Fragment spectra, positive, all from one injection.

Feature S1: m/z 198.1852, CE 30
strong (>30%): 100.1125 [C6H14N+ loss of C6H10O] 71.0863 [C5H11+ loss of C7H13NO] 98.0969 [C6H12N+ loss of C6H12O] 127.1231
medium (5-30%): 176.9831 155.1543 198.1851 [precursor] 138.1277 [C9H16N+ loss of C3H8O] 158.9725 139.1230 83.0862 [C6H11+ loss of C6H13NO] 175.9849 58.0660 [C3H8N+ loss of C9H16O] 72.0815 [C4H10N+ loss of C8H14O] 114.9831 141.1385 156.1380 [C9H18NO+ loss of C3H6] 101.1158 116.9724 141.1022 135.9563 55.0552 [C4H7+ loss of C8H17NO] 153.9673 100.0761 [C5H10NO+ loss of C7H14] 72.0896
weak (<5%): 113.1078 96.0813 [C6H10N+ loss of C6H14O] 116.9858
Likely formula C12H23NO ([M+H]+, ion C12H24NO+). (p = 0.93). Observed at 13.0 min.

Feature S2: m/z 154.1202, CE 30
strong (>30%): 71.0863 [C5H11+ loss of C2H6NNaO] 58.0660 [C3H8N+ loss of C4H9NaO] 72.0816 [C4H10N+ loss of C3H7NaO] 96.0813 86.0971 [C5H12N+ loss of C2H5NaO]
medium (5-30%): 70.0659 [C4H8N+ loss of C3H9NaO] 138.1277 98.0969 [C6H12N+ loss of CH5NaO] 57.0708 [C4H9+ loss of C3H8NNaO] 84.0814 [C5H10N+ loss of C2H7NaO] 59.0612 72.0896 82.0657
weak (<5%): 56.0503 55.0552 59.0694 71.0612
Composition C7H17NNaO+; not identified further. This ion alone may not settle the call. (p = 0.97). Observed at 13.1 min.

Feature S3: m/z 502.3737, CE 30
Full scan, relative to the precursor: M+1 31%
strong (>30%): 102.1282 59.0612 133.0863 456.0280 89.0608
Composition C27H52NO7+; not identified further. (p = 0.93). Observed at 13.0 min.

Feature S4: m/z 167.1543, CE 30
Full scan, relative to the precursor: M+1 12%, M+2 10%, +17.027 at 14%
strong (>30%): 86.0970 [C5H12N+ loss of C5H7N] 71.0863 [C5H11+ loss of C5H8N2] 100.1125 [C6H14N+ loss of C4H5N] 72.0815 [C4H10N+ loss of C6H9N] 141.1274 123.1170 [C9H15+ loss of CH4N2]
medium (5-30%): 84.0814 [C5H10N+ loss of C5H9N] 110.0968 [C7H12N+ loss of C3H7N] 167.1541 [precursor] 70.0659 [C4H8N+ loss of C6H11N] 57.0708 [C4H9+ loss of C6H10N2] 83.0861 [C6H11+ loss of C4H8N2] 98.0969 [C6H12N+ loss of C4H7N] 55.0551 [C4H7+ loss of C6H12N2] 111.0921 [C6H11N2+ loss of C4H8] 99.0921 [C5H11N2+ loss of C5H8] 127.1231 [C7H15N2+ loss of C3H4]
weak (<5%): 69.0707 [C5H9+ loss of C5H10N2] 58.0660 56.0503 112.1123 113.1075 128.1073
Composition C10H19N2+; not identified further. (p = 0.93). Observed at 13.0 min.

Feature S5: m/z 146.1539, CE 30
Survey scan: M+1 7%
strong (>30%): 146.1539 [precursor] 104.1074 [C5H14NO+ loss of C3H6] 86.0971 [C5H12N+ loss of C3H8O] 102.1282 [C6H16N+ loss of C2H4O] 88.1127 [C5H14N+ loss of C3H6O]
medium (5-30%): 58.0660 [C3H8N+ loss of C5H12O] 100.1125 [C6H14N+ loss of C2H6O] 87.0811 [C5H11O+ loss of C3H9N] 102.0918 [C5H12NO+ loss of C3H8] 60.0817 [C3H10N+ loss of C5H10O] 103.1315 62.0610 [C2H8NO+ loss of C6H12] 88.0762 [C4H10NO+ loss of C4H10]
weak (<5%): 59.0613 105.1106 87.1003 72.0816 69.0706 61.0292 103.0870 90.0920 84.0815 114.1278 83.0498 101.1158 144.1749 129.1515 144.1380
Composition C8H20NO+; not identified further. Likely class: Organonitrogen compounds. (p = 0.93). Observed at 13.1 min.

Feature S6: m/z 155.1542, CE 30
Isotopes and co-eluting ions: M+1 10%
strong (>30%): 155.1542 [precursor]
medium (5-30%): 71.0863 [C5H11+ loss of C4H8N2] 58.0660 [C3H8N+ loss of C6H11N] 86.0971 [C5H12N+ loss of C4H7N] 72.0815 [C4H10N+ loss of C5H9N] 96.0813 [C6H10N+ loss of C3H9N] 153.1387 70.0659 [C4H8N+ loss of C5H11N]
weak (<5%): 98.0969 [C6H12N+ loss of C3H7N] 57.0708 [C4H9+ loss of C5H10N2] 59.0612 [C2H7N2+ loss of C7H12] 138.1278 [C9H16N+ loss of NH3] 84.0815 [C5H10N+ loss of C4H9N] 72.0896 82.0658 [C5H8N+ loss of C4H11N] 56.0504 [C3H6N+ loss of C6H13N] 55.0551 97.0846 59.0694 73.0767 87.1003
Composition C9H19N2+; not identified further. (p = 0.98). Observed at 13.0 min.

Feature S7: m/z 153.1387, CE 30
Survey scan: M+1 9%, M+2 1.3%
strong (>30%): 71.0863 [C5H11+ loss of C4H6N2] 58.0660 [C3H8N+ loss of C6H9N] 86.0970 [C5H12N+ loss of C4H5N] 72.0815 [C4H10N+ loss of C5H7N] 153.1385 [precursor]
medium (5-30%): 96.0813 [C6H10N+ loss of C3H7N] 138.1277 70.0659 [C4H8N+ loss of C5H9N] 57.0708 [C4H9+ loss of C5H8N2] 98.0969 [C6H12N+ loss of C3H5N] 59.0612 [C2H7N2+ loss of C7H10] 84.0814 [C5H10N+ loss of C4H7N]
weak (<5%): 82.0657 [C5H8N+ loss of C4H9N] 56.0503 73.0769 55.0552
Composition C9H17N2+; not identified further. (p = 0.99). Observed at 12.9 min.

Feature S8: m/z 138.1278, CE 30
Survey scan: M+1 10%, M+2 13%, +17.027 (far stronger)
strong (>30%): 58.0660 [C3H8N+ loss of C6H8] 72.0815 [C4H10N+ loss of C5H6]
medium (5-30%): 84.0814 [C5H10N+ loss of C4H6] 138.1277 [precursor] 56.0504 [C3H6N+ loss of C6H10] 70.0659 [C4H8N+ loss of C5H8] 93.0374 57.0709 [C4H9+ loss of C5H7N]
weak (<5%): 136.0617 86.0969 [C5H12N+ loss of C4H4] 55.0551 [C4H7+ loss of C5H9N] 136.1119 124.1124 82.0658 67.0550 76.0763
Composition C9H16N+; not identified further. (p = 0.99). Observed at 13.0 min.

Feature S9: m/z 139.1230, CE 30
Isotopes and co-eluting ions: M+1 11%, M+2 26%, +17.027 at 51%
strong (>30%): 58.0660 [C3H8N+ loss of C5H7N] 72.0815 [C4H10N+ loss of C4H5N]
medium (5-30%): 84.0814 [C5H10N+ loss of C3H5N] 56.0504 [C3H6N+ loss of C5H9N] 70.0659 [C4H8N+ loss of C4H7N] 57.0708 [C4H9+ loss of C4H6N2] 139.1228 [precursor]
weak (<5%): 86.0970 124.1122 82.0659 67.0550
Composition C8H15N2+; not identified further. (p = 1.00). Observed at 13.0 min.

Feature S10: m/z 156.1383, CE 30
strong (>30%): 71.0863 [C5H11+ loss of C4H7NO] 58.0660 [C3H8N+ loss of C6H10O] 72.0816 [C4H10N+ loss of C5H8O] 96.0813 [C6H10N+ loss of C3H8O] 86.0971 [C5H12N+ loss of C4H6O]
medium (5-30%): 70.0659 [C4H8N+ loss of C5H10O] 156.1382 [precursor] 153.1385 138.1277 [C9H16N+ loss of H2O] 98.0969 [C6H12N+ loss of C3H6O] 84.0814 [C5H10N+ loss of C4H8O] 57.0708 [C4H9+ loss of C5H9NO] 59.0612 72.0896
weak (<5%): 56.0504 [C3H6N+ loss of C6H12O] 82.0658 [C5H8N+ loss of C4H10O] 59.0694 97.0846 154.1421 55.0552 116.1071 85.0768 100.1125 127.1117
Likely formula C9H17NO ([M+H]+, ion C9H18NO+). (p = 0.91). Observed at 13.1 min.

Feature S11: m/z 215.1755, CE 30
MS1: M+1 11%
strong (>30%): 215.1754 [precursor] 155.1178 [C8H15N2O+ loss of C3H8O] 114.0915 [C6H12NO+ loss of C5H11NO] 155.1543 [C9H19N2+ loss of C2H4O2]
medium (5-30%): 59.0613 [C2H7N2+ loss of C9H16O2] 175.9861 113.1078 [C6H13N2+ loss of C5H10O2] 115.0945 154.1213 58.0661 [C3H8N+ loss of C8H15NO2] 98.9756 194.9940 152.9384 175.0137 99.0812 [C6H11O+ loss of C5H12N2O] 85.0406 [C3H5N2O+ loss of C8H18O] 212.2005 156.1213 156.1373 98.9846 128.0007 132.9909 176.9826 114.0850
Likely formula C11H22N2O2 ([M+H]+, ion C11H23N2O2+). (p = 0.91). Observed at 13.0 min.
Chance of each structure for C11H22N2O2 [M+H]+: CC(=O)CC(C)NCCCCNC(C)=O (0.11); N-(4-acetamidobutyl)pentanamide, CCCCC(=O)NCCCCNC(C)=O (in silico) (0.06); other (0.83)

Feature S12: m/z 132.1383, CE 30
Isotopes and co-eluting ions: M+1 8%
strong (>30%): 132.1383 [precursor] 86.0970 [C5H12N+ loss of C2H6O] 90.0919 [C4H12NO+ loss of C3H6] 72.0815 [C4H10N+ loss of C3H8O]
medium (5-30%): 130.1591 88.1127 [C5H14N+ loss of C2H4O] 100.1125 [C6H14N+ loss of CH4O] 58.0660 [C3H8N+ loss of C4H10O] 115.1361
weak (<5%): 114.1280 [C7H16N+ loss of H2O] 87.1003 73.0655 [C4H9O+ loss of C3H9N] 91.0951 73.0893 73.0849 93.0373 89.1160
Composition C7H18NO+; not identified further. (p = 0.99). Observed at 13.0 min.

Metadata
Organism: Homo sapiens
MS platform: Thermo Q Exactive Orbitrap
Strain: mobilized peripheral blood CD34+ cells
Material: cultured cells
Sample metadata: group: mPB-CD34+; chromatography: Reversed phase; ACQUITY UPLC HSS T3 (150 x 2.1mm,1.8um)
Title: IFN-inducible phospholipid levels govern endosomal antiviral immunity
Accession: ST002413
